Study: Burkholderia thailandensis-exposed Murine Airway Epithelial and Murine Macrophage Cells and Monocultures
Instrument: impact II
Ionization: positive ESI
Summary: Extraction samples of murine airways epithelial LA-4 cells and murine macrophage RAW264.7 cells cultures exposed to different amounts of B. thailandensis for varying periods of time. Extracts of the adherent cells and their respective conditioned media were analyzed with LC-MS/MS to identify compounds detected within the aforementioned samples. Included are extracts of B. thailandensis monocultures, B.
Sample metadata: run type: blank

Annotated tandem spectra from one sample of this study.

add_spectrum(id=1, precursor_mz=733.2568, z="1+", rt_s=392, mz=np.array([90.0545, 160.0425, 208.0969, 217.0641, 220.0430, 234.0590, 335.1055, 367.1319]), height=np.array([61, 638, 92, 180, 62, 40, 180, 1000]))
Composition C34H45N4O10S2+; not identified further. Class: Carboxylic acids and derivatives. Estimated probability 0.97.
Annotated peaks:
m/z 90.0545 C3H8NO2+
m/z 160.0425 C6H10NO2S+
m/z 208.0969 C11H14NO3+
m/z 220.0430 C11H10NO2S+

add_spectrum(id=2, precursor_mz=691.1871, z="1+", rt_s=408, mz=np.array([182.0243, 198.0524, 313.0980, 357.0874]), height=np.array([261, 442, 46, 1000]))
Composition C32H36N4NaO8S2+; not identified further. Estimated probability 0.99.
Annotated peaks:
m/z 182.0243 C6H9NNaO2S+
m/z 198.0524 C10H9NNaO2+

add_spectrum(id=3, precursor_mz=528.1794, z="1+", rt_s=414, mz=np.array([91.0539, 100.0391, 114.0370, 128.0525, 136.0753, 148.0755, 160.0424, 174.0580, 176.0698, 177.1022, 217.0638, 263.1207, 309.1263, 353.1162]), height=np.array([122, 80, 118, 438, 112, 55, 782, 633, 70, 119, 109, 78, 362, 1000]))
Likely formula C26H29N3O7S ([M+H]+, ion C26H30N3O7S+). Estimated probability 0.95.
Annotated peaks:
m/z 91.0539 C7H7+
m/z 100.0391 C4H6NO2+
m/z 114.0370 C5H8NS+
m/z 128.0525 C6H10NS+
m/z 136.0753 C8H10NO+
m/z 148.0755 C9H10NO+
m/z 160.0424 C6H10NO2S+
m/z 174.0580 C7H12NO2S+
m/z 176.0698 C10H10NO2+
m/z 177.1022 C10H13N2O+
m/z 263.1207 C14H19N2OS+
Structure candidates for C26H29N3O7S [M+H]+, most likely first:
CC1(C)SC(C(NC(=O)Cc2ccccc2)C(=O)O)N(C(=O)CNC(=O)Cc2ccccc2)C1C(=O)O 0.19
something else 0.81

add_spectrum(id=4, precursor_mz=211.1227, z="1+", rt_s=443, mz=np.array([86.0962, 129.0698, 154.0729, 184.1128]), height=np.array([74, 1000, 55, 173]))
Likely formula C14H14N2 ([M+H]+, ion C14H15N2+). Estimated probability 0.90.
Annotated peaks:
m/z 129.0698 C10H9+ loss of C4H6N2

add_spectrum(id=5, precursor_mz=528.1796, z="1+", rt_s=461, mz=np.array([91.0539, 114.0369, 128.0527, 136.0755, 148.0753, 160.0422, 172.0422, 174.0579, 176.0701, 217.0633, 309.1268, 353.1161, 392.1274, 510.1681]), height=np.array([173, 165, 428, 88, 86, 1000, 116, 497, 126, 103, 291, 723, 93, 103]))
Likely formula C26H29N3O7S ([M+H]+, ion C26H30N3O7S+). Class: Peptidomimetics. Estimated probability 0.94.
Annotated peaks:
m/z 91.0539 C7H7+
m/z 114.0369 C5H8NS+
m/z 128.0527 C6H10NS+
m/z 136.0755 C8H10NO+
m/z 148.0753 C9H10NO+
m/z 160.0422 C6H10NO2S+
m/z 172.0422 C7H10NO2S+
m/z 174.0579 C7H12NO2S+
m/z 176.0701 C10H10NO2+
m/z 392.1274 C18H22N3O5S+
m/z 510.1681 C26H28N3O6S+ loss of H2O
Structure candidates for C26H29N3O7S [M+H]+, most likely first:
CC1(C)SC(C(NC(=O)Cc2ccccc2)C(=O)O)N(C(=O)CNC(=O)Cc2ccccc2)C1C(=O)O 0.19
something else 0.81
